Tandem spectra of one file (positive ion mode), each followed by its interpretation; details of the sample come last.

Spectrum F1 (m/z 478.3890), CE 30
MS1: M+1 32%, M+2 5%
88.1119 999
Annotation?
Composition C29H52NO4+; not identified further. Likely class: Steroids and steroid derivatives. Estimated probability 0.93. RT 19.9 min.
Peaks:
- m/z 88.1119 C5H14N+

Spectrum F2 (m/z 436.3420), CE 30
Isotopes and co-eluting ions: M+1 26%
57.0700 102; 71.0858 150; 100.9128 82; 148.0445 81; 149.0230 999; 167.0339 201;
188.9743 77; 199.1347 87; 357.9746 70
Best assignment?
Likely formula C26H42O4 ([M+NH4]+, ion C26H46NO4+). Likely class: Benzene and substituted derivatives. Estimated probability 0.91. RT 20.0 min.
Peaks:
- m/z 57.0700 C4H9+
- m/z 71.0858 C5H11+
- m/z 149.0230 C8H5O3+
- m/z 167.0339 C8H7O4+
Structure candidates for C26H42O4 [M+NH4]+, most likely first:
- 0.11 Dinonyl phthalate, CCCCCCCCCOC(=O)c1ccccc1C(=O)OCCCCCCCCC
- 0.05 Octyl decyl phthalate, CCCCCCCCCCOC(=O)c1ccccc1C(=O)OCCCCCCCC
- 0.04 1-O-heptyl 2-O-undecyl benzene-1,2-dicarboxylate, CCCCCCCCCCCOC(=O)c1ccccc1C(=O)OCCCCCCC
- 0.03 bis(2-ethylheptyl) benzene-1,2-dicarboxylate, CCCCCC(CC)COC(=O)c1ccccc1C(=O)OCC(CC)CCCCC
- 0.77 other

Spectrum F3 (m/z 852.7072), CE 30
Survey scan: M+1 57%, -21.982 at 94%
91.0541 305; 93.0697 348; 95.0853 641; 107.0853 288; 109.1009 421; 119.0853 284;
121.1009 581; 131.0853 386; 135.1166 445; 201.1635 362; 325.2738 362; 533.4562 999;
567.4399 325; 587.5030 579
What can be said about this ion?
Lipid: TG 51:7 (C54H90O6, [M+NH4]+). RT 20.0 min.
Peaks:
- m/z 91.0541 C7H7+
- m/z 93.0697 C7H9+
- m/z 95.0853 C7H11+
- m/z 107.0853 C8H11+
- m/z 109.1009 C8H13+
- m/z 119.0853 C9H11+
- m/z 121.1009 C9H13+
- m/z 131.0853 C10H11+
- m/z 135.1166 C10H15+
- m/z 201.1635 C15H21+
- m/z 325.2738 C20H37O3+
- m/z 533.4562 C34H61O4+
- m/z 567.4399 C37H59O4+
- m/z 587.5030 C38H67O4+

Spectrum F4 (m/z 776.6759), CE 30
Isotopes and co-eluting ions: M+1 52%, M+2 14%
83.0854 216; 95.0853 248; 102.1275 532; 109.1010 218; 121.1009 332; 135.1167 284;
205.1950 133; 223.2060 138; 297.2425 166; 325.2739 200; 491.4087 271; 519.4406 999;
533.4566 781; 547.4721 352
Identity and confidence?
Composition C48H90NO6+; not identified further. Likely class: Glycerolipids. Estimated probability 1.00. RT 20.0 min.
Peaks:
- m/z 83.0854 C6H11+
- m/z 95.0853 C7H11+
- m/z 109.1010 C8H13+
- m/z 121.1009 C9H13+
- m/z 135.1167 C10H15+
- m/z 205.1950 C15H25+
- m/z 223.2060 C15H27O+
- m/z 297.2425 C18H33O3+
- m/z 325.2739 C20H37O3+
- m/z 491.4087 C31H55O4+
- m/z 519.4406 C33H59O4+
- m/z 533.4566 C34H61O4+
- m/z 547.4721 C35H63O4+

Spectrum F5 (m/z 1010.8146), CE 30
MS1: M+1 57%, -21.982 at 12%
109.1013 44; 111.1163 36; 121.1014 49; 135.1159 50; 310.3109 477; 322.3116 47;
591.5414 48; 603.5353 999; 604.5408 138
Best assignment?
Likely formula C59H112NO9P ([M+H]+, ion C59H113NO9P+). Likely class: Glycerophospholipids. Estimated probability 0.93. RT 20.0 min.
Peaks:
- m/z 109.1013 C8H13+
- m/z 121.1014 C9H13+
- m/z 135.1159 C10H15+
- m/z 310.3109 C20H40NO+
- m/z 603.5353 C39H71O4+
Structure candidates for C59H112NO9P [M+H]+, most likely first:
- 0.44 CCCCCCCCC=CCCCCCCCC(=O)OCC(COP(=O)(O)OCCNC(=O)CCCCCCCCCCCCCCCCC)OC(=O)CCCCCCCC=CCCCCCCCC
- 0.56 other

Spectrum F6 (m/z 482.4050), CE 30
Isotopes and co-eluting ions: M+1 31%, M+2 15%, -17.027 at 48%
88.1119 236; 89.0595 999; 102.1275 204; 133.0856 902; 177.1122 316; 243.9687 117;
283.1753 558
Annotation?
Composition C25H56NO7+; not identified further. Likely class: Organooxygen compounds. Estimated probability 0.98. RT 19.9 min.
Peaks:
- m/z 283.1753 C12H27O7+ (C13H29N lost)

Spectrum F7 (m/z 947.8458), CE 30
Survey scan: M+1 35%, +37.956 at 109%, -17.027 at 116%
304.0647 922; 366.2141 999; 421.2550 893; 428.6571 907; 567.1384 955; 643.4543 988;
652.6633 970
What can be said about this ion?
Not annotated. RT 20.0 min.

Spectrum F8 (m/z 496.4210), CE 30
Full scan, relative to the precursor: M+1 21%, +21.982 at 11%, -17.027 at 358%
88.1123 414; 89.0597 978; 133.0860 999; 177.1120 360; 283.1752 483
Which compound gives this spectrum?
Composition C26H58NO7+; not identified further. Likely class: Organooxygen compounds. Estimated probability 0.92. RT 19.9 min.
Peaks:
- m/z 283.1752 C12H27O7+

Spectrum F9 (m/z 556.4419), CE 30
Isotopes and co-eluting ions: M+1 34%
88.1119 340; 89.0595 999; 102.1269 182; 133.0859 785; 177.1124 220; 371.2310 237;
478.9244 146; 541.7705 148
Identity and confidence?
Composition C28H62NO9+; not identified further. Likely class: Organooxygen compounds. Estimated probability 1.00. RT 20.0 min.
Peaks:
- m/z 89.0595 C4H9O2+
- m/z 133.0859 C6H13O3+
- m/z 177.1124 C8H17O4+

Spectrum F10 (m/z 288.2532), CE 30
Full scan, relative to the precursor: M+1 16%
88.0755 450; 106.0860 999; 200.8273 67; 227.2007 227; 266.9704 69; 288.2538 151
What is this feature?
Lauryl diethanolamide, CCCCCCCCCCCC(=O)N(CCO)CCO or a close isomer (C16H33NO3, [M+H]+). Likely class: Fatty Acyls. Estimated probability 0.99. RT 20.0 min.
Peaks:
- m/z 88.0755 C4H10NO+
- m/z 106.0860 C4H12NO2+ (C12H22O lost)
- m/z 227.2007 C14H27O2+ (C2H7NO lost)
- m/z 288.2538 C16H34NO3+ precursor
Structure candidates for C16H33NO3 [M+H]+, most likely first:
- 0.16 Lauryl diethanolamide, CCCCCCCCCCCC(=O)N(CCO)CCO
- 0.84 other

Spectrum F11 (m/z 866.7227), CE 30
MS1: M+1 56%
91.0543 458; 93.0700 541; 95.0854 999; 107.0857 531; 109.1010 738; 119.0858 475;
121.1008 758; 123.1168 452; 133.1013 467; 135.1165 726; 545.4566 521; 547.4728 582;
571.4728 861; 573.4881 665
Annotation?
Level 3: TG 52:7 | C55H92O6 | [M+NH4]+. RT 20.0 min.
Peaks:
- m/z 91.0543 C7H7+
- m/z 93.0700 C7H9+
- m/z 95.0854 C7H11+
- m/z 107.0857 C8H11+
- m/z 109.1010 C8H13+
- m/z 119.0858 C9H11+
- m/z 121.1008 C9H13+
- m/z 123.1168 C9H15+
- m/z 133.1013 C10H13+
- m/z 135.1165 C10H15+
- m/z 545.4566 C35H61O4+
- m/z 547.4728 C35H63O4+
- m/z 571.4728 C37H63O4+
- m/z 573.4881 C37H65O4+

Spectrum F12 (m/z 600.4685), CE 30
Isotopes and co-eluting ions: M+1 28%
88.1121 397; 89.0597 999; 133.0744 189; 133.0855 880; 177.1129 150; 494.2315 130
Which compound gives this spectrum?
Composition C30H66NO10+; not identified further. Likely class: Organooxygen compounds. Estimated probability 0.90. RT 20.0 min.
Peaks:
- m/z 89.0597 C4H9O2+
- m/z 133.0855 C6H13O3+

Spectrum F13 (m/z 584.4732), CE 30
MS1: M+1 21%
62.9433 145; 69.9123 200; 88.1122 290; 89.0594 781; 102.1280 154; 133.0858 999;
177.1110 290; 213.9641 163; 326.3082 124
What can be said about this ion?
Composition C30H66NO9+; not identified further. Likely class: Organooxygen compounds. Estimated probability 0.97. RT 20.0 min.
Peaks:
- m/z 89.0594 C4H9O2+
- m/z 133.0858 C6H13O3+
- m/z 177.1110 C8H17O4+

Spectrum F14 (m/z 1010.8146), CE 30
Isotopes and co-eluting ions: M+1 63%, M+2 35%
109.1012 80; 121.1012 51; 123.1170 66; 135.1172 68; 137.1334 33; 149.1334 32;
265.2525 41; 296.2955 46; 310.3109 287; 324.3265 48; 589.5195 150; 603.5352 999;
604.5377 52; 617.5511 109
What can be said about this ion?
Likely formula C59H112NO9P ([M+H]+, ion C59H113NO9P+). Likely class: Glycerophospholipids. Estimated probability 0.92. RT 19.9 min.
Peaks:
- m/z 109.1012 C8H13+
- m/z 121.1012 C9H13+
- m/z 123.1170 C9H15+
- m/z 135.1172 C10H15+
- m/z 265.2525 C18H33O+
- m/z 310.3109 C20H40NO+
- m/z 324.3265 C21H42NO+
- m/z 589.5195 C38H69O4+
- m/z 603.5352 C39H71O4+
- m/z 617.5511 C40H73O4+
Structure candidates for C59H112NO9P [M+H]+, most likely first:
- 0.44 CCCCCCCCC=CCCCCCCCC(=O)OCC(COP(=O)(O)OCCNC(=O)CCCCCCCCCCCCCCCCC)OC(=O)CCCCCCCC=CCCCCCCCC
- 0.56 other

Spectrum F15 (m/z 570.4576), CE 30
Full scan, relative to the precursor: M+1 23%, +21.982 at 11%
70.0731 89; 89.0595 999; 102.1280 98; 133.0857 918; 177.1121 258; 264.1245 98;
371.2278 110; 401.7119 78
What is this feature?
Likely formula C29H60O9 ([M+NH4]+, ion C29H64NO9+). Likely class: Organooxygen compounds. Estimated probability 0.94. RT 19.9 min.
Peaks:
- m/z 89.0595 C4H9O2+
- m/z 133.0857 C6H13O3+
- m/z 177.1121 C8H17O4+
- m/z 371.2278 C16H35O9+ (C13H29N lost)
Structure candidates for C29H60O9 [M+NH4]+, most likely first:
- 0.26 CCCCCCCCCCCC(C)OCCOCCOCCOCCOCCOCCOCCOCCO
- 0.14 CCCCCCCCCCCCCOCCOCCOCCOCCOCCOCCOCCOCCO
- 0.04 CCCCCCCCCCC(CC)OCCOCCOCCOCCOCCOCCOCCOCCO (in silico)
- 0.03 CCCCCCC(CCCCCC)OCCOCCOCCOCCOCCOCCOCCOCCO (in silico)
- 0.53 other

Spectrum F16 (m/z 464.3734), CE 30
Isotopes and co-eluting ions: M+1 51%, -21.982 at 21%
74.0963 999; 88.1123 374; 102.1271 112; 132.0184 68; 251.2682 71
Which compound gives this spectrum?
Composition C28H50NO4+; not identified further. Estimated probability 0.98. RT 19.9 min.
Peaks:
- m/z 74.0963 C4H12N+
- m/z 88.1123 C5H14N+
- m/z 102.1271 C6H16N+

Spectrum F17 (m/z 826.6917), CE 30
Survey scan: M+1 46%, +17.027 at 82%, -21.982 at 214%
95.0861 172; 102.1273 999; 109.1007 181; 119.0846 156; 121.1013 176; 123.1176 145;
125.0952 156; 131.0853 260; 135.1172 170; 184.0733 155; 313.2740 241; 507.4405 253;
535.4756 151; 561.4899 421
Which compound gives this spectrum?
Composition C52H92NO6+; not identified further. Likely class: Glycerolipids. Estimated probability 0.99. RT 20.0 min.
Peaks:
- m/z 95.0861 C7H11+
- m/z 109.1007 C8H13+
- m/z 119.0846 C9H11+
- m/z 121.1013 C9H13+
- m/z 123.1176 C9H15+
- m/z 125.0952 C8H13O+
- m/z 131.0853 C10H11+
- m/z 135.1172 C10H15+
- m/z 184.0733 C9H12O4+•
- m/z 313.2740 C19H37O3+
- m/z 507.4405 C32H59O4+
- m/z 561.4899 C39H63NO+•

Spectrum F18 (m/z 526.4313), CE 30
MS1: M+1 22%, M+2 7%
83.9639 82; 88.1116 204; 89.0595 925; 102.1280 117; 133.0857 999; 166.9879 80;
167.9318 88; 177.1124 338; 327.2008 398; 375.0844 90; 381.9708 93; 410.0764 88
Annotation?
Composition C27H60NO8+; not identified further. Likely class: Organooxygen compounds. Estimated probability 0.99. RT 19.9 min.
Peaks:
- m/z 327.2008 C14H31O8+ (C13H29N lost)

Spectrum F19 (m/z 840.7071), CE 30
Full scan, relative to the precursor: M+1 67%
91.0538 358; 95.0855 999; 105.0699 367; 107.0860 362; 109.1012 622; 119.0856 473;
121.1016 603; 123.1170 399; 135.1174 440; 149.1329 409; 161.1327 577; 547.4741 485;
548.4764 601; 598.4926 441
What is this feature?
Composition C53H94NO6+; not identified further. Likely class: Glycerolipids. Estimated probability 1.00. RT 19.9 min.
Peaks:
- m/z 91.0538 C7H7+
- m/z 95.0855 C7H11+
- m/z 105.0699 C8H9+
- m/z 107.0860 C8H11+
- m/z 109.1012 C8H13+
- m/z 119.0856 C9H11+
- m/z 121.1016 C9H13+
- m/z 123.1170 C9H15+
- m/z 135.1174 C10H15+
- m/z 149.1329 C11H17+
- m/z 161.1327 C12H17+
- m/z 547.4741 C38H61NO+•

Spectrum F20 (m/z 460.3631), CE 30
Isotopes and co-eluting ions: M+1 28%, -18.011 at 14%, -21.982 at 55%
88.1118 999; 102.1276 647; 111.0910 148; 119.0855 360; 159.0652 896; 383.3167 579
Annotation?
Composition C25H50NO6+; not identified further. Estimated probability 0.96. RT 20.0 min.
Peaks:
- m/z 119.0855 C9H11+
- m/z 159.0652 C7H11O4+

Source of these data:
Organism or sample type: Caenorhabditis elegans
Instrument: Thermo Orbitrap ID-X Tribrid
Sample metadata: time: day 1 adult; material: whole worms (day 1 adults); method: positive mode lipidomics, C18; medium: NGM plates with OP50, 51 mM NaCl; genotype: osm-8(dr170) ptr-23(dr180) double mutant; chromatography: Reversed phase; Thermo Accucore Vanquish C18+ UHPLC (100 x 2.1mm, 1.5um)
Title: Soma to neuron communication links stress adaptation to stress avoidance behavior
